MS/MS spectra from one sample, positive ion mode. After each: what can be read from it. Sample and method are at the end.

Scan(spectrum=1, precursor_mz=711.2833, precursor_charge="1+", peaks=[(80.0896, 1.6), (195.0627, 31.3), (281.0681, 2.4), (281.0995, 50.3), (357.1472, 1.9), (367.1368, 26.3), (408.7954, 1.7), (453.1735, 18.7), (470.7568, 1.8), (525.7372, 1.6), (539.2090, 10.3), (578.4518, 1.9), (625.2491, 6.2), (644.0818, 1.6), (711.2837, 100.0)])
Composition C32H48NaO16+; not identified further. It comes off at 10.3 min.
Peak assignments: 711.2837 C32H48NaO16+ precursor | 539.2090 C24H36NaO12+ | 453.1735 C20H30NaO10+ | 367.1368 C16H24NaO8+ | 281.0995 C12H18NaO6+ | 195.0627 C8H12NaO4+

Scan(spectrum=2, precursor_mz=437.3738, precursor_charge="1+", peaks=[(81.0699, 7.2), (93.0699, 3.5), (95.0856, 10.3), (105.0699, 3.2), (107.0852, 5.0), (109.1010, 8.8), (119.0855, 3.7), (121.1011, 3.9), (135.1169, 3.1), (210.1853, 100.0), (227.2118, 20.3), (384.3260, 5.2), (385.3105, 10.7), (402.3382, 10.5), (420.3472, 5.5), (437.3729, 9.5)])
Composition C26H49N2O3+; not identified further. It comes off at 10.3 min.
Peak assignments: 437.3729 C26H49N2O3+ precursor | 420.3472 C26H46NO3+ loss of NH3 | 402.3382 C26H44NO2+ loss of H2O + NH3 | 384.3260 C26H42NO+ loss of 2 H2O + NH3 | 227.2118 C13H27N2O+ | 210.1853 C13H24NO+ | 109.1010 C8H13+ | 107.0852 C8H11+ | 95.0856 C7H11+ | 81.0699 C6H9+

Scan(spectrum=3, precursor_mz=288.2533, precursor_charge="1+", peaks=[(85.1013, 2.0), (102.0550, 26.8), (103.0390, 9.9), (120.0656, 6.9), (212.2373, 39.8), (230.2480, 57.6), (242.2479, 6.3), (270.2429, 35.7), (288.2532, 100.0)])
Ion C16H34NO3+, likely [M+H]+ of C16H33NO3; structure open. It comes off at 10.3 min.
Peak assignments: 288.2532 C16H34NO3+ precursor | 270.2429 C16H32NO2+ loss of H2O | 242.2479 C15H32NO+ loss of CH2O2 | 230.2480 C14H32NO+ loss of C2H2O2 | 212.2373 C14H30N+ loss of C2H4O3 | 120.0656 C4H10NO3+ | 103.0390 C4H7O3+ | 102.0550 C4H8NO2+

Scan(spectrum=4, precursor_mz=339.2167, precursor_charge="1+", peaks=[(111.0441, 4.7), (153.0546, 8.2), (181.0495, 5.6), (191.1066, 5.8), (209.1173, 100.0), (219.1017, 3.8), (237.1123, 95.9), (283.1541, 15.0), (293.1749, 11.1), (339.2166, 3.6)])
Composition C19H31O5+; not identified further. Likely class: Carboxylic acids and derivatives. It comes off at 10.4 min.
Peak assignments: 339.2166 C19H31O5+ precursor | 293.1749 C17H25O4+ loss of C2H6O | 283.1541 C15H23O5+ loss of C4H8 | 237.1123 C13H17O4+ | 209.1173 C12H17O3+ | 191.1066 C12H15O2+ | 181.0495 C9H9O4+ | 153.0546 C8H9O3+ | 111.0441 C6H7O2+

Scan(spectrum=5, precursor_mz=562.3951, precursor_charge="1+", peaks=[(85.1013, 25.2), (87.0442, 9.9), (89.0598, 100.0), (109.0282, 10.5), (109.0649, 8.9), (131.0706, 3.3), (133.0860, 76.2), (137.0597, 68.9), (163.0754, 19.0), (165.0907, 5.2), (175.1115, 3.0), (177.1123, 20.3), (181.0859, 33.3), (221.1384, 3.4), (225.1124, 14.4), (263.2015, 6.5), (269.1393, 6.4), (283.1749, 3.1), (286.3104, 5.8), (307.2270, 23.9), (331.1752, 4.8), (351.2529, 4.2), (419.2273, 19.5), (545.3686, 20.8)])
Ion C29H56NO9+, likely [M+NH4]+ of C29H52O9; structure open. Likely class: Benzene and substituted derivatives. It comes off at 10.4 min.
Peak assignments: 545.3686 C29H53O9+ loss of NH3 | 419.2273 C20H35O9+ | 331.1752 C16H27O7+ | 307.2270 C19H31O3+ | 286.3104 C18H40NO+ | 269.1393 C14H21O5+ | 263.2015 C17H27O2+ | 225.1124 C12H17O4+ | 181.0859 C10H13O3+ | 177.1123 C8H17O4+ | 165.0907 C10H13O2+ | 163.0754 C10H11O2+ | 137.0597 C8H9O2+ | 133.0860 C6H13O3+ | 109.0649 C7H9O+ | 109.0282 C6H5O2+ | 89.0598 C4H9O2+ | 87.0442 C4H7O2+ | 85.1013 C6H13+

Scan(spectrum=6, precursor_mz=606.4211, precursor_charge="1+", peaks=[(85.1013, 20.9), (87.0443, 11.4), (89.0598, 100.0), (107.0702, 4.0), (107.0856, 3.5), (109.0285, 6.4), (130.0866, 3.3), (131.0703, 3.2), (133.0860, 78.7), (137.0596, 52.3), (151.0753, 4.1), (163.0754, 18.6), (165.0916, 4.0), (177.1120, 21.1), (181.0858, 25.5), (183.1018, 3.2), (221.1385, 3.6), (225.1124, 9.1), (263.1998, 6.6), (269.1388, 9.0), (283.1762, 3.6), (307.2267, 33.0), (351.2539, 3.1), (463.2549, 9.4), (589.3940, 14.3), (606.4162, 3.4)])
Ion C31H60NO10+, likely [M+NH4]+ of C31H56O10; structure open. It comes off at 10.4 min.
Peak assignments: 606.4162 C31H60NO10+ precursor | 589.3940 C31H57O10+ loss of NH3 | 463.2549 C22H39O10+ | 307.2267 C19H31O3+ | 269.1388 C14H21O5+ | 263.1998 C17H27O2+ | 225.1124 C12H17O4+ | 181.0858 C10H13O3+ | 177.1120 C8H17O4+ | 163.0754 C10H11O2+ | 151.0753 C9H11O2+ | 137.0596 C8H9O2+ | 133.0860 C6H13O3+ | 109.0285 C6H5O2+ | 107.0702 C4H11O3+ | 89.0598 C4H9O2+ | 87.0443 C4H7O2+ | 85.1013 C6H13+

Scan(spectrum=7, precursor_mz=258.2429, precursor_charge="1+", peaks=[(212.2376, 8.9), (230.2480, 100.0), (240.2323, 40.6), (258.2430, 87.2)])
Ion C15H32NO2+, likely [M+H]+ of C15H31NO2; structure open. It comes off at 10.4 min.
Peak assignments: 258.2430 C15H32NO2+ precursor | 240.2323 C15H30NO+ loss of H2O | 230.2480 C14H32NO+ loss of CO | 212.2376 C14H30N+ loss of CH2O2

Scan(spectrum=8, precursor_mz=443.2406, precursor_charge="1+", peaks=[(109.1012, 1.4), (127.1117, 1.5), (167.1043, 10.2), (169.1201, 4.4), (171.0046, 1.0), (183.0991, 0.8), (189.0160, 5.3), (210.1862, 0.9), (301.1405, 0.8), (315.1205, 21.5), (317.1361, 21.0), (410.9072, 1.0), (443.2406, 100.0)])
Ion C24H36NaO6+, likely [M+Na]+ of C24H36O6; structure open. It comes off at 10.4 min.
Peak assignments: 443.2406 C24H36NaO6+ precursor | 317.1361 C16H22NaO5+ | 315.1205 C16H20NaO5+ | 189.0160 C8H6NaO4+ | 169.1201 C8H18NaO2+ | 167.1043 C8H16NaO2+ | 127.1117 C8H15O+ | 109.1012 C8H13+

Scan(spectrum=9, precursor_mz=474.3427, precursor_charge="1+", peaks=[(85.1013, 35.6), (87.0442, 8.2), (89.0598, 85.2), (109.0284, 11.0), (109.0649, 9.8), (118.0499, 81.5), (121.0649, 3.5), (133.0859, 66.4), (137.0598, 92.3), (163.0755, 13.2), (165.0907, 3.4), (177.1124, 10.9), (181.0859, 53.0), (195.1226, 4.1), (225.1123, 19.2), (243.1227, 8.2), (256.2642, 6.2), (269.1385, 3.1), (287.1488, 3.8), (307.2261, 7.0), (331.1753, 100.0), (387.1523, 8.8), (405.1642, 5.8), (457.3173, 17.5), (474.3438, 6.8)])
Composition C25H48NO7+; not identified further. It comes off at 10.4 min.
Peak assignments: 474.3438 C25H48NO7+ precursor | 457.3173 C25H45O7+ loss of NH3 | 331.1753 C16H27O7+ | 256.2642 C16H34NO+ | 243.1227 C12H19O5+ | 225.1123 C12H17O4+ | 195.1226 C8H19O5+ | 181.0859 C10H13O3+ | 163.0755 C10H11O2+ | 137.0598 C8H9O2+ | 109.0649 C7H9O+ | 109.0284 C6H5O2+ | 87.0442 C4H7O2+ | 85.1013 C6H13+

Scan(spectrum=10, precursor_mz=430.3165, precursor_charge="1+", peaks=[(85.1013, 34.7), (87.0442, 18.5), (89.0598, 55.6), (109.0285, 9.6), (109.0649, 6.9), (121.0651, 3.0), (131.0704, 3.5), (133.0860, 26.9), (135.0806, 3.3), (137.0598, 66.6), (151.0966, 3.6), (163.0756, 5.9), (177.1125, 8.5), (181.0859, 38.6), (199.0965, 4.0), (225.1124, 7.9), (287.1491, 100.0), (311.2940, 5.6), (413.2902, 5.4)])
Ion C23H44NO6+, likely [M+NH4]+ of C23H40O6; structure open. It comes off at 10.4 min.
Peak assignments: 413.2902 C23H41O6+ loss of NH3 | 311.2940 C20H39O2+ | 287.1491 C14H23O6+ | 225.1124 C12H17O4+ | 199.0965 C10H15O4+ | 181.0859 C10H13O3+ | 163.0756 C10H11O2+ | 137.0598 C8H9O2+ | 109.0649 C7H9O+ | 109.0285 C6H5O2+ | 87.0442 C4H7O2+ | 85.1013 C6H13+

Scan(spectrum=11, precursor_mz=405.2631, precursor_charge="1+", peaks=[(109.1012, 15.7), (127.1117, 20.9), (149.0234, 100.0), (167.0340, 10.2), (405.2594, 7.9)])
Ion C24H37O5+, likely [M+H]+ of C24H36O5; structure open. Likely class: Benzene and substituted derivatives. It comes off at 10.5 min.
Peak assignments: 405.2594 C24H37O5+ precursor | 167.0340 C8H7O4+ | 149.0234 C8H5O3+ | 127.1117 C8H15O+ | 109.1012 C8H13+
Candidates for C24H36O5 [M+H]+, with the chance of each: 2-O-octanoyl 1-O-octyl benzene-1,2-dicarboxylate, CCCCCCCCOC(=O)c1ccccc1C(=O)OC(=O)CCCCCCC (0.07) | CCCCC(CC)COC(=O)c1ccccc1C(=O)OCC(CC)CCC(C)=O (in silico) (0.05) | CCCCCCCCOC(=O)c1ccccc1C(=O)OCCCCCCCC=O (in silico) (0.03) | something else (0.85)

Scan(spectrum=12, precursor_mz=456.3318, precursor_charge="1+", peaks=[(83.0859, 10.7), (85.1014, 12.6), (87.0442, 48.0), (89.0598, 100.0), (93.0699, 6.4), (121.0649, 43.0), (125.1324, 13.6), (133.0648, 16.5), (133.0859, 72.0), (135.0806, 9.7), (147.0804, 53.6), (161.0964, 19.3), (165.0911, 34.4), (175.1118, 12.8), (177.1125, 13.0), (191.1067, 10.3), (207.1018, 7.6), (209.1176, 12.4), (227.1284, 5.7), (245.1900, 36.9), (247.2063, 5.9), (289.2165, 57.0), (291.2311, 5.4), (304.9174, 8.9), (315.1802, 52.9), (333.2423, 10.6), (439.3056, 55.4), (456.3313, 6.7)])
Ion C25H46NO6+, likely [M+NH4]+ of C25H42O6; structure open. Likely class: Benzene and substituted derivatives. It comes off at 10.5 min.
Peak assignments: 456.3313 C25H46NO6+ precursor | 439.3056 C25H43O6+ loss of NH3 | 315.1802 C16H27O6+ | 291.2311 C19H31O2+ | 247.2063 C17H27O+ | 245.1900 C17H25O+ | 227.1284 C12H19O4+ | 209.1176 C12H17O3+ | 207.1018 C12H15O3+ | 191.1067 C12H15O2+ | 175.1118 C12H15O+ | 165.0911 C10H13O2+ | 161.0964 C11H13O+ | 147.0804 C10H11O+ | 135.0806 C9H11O+ | 133.0648 C9H9O+ | 125.1324 C9H17+ | 121.0649 C8H9O+ | 93.0699 C7H9+ | 87.0442 C4H7O2+ | 85.1014 C6H13+ | 83.0859 C6H11+

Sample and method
Instrument: Q Exactive
Run type: blank
Method: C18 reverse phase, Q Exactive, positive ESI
Study: Lab ETNP 2017 and 2018
